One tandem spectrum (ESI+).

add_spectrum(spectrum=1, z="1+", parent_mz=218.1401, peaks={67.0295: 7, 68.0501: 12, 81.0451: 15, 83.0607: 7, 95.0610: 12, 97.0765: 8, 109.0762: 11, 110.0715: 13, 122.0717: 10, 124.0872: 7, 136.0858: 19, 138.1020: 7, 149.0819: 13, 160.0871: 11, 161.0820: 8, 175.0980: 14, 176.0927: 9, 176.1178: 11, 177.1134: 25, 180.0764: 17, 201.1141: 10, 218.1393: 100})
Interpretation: Ion formula C11H16N5+; adduct and structure open. (p = 0.93). It comes off at 633 s.
Fragment ions: 67.0295 C3H3N2+; 68.0501 C4H6N+; 81.0451 C4H5N2+; 83.0607 C4H7N2+; 95.0610 C5H7N2+; 97.0765 C5H9N2+; 109.0762 C6H9N2+; 110.0715 C5H8N3+; 122.0717 C6H8N3+; 124.0872 C6H10N3+; 138.1020 C7H12N3+; 149.0819 C7H9N4+; 160.0871 C9H10N3+; 161.0820 C8H9N4+; 175.0980 C9H11N4+; 176.0927 C8H10N5+; 176.1178 C10H14N3+; 201.1141 C11H13N4+; 218.1393 C11H16N5+ precursor

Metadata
Instrument: Q Exactive Plus
Run details: extract: methanol/dichloromethane/ethyl acetate/acetonitrile 1:1:1:1; material: backyard soil; setting: city: Hummelstown; state: PA; method: C18 reverse phase, positive mode, Q Exactive Plus
Study: Universtiy of Oklahoma USA soils 2019
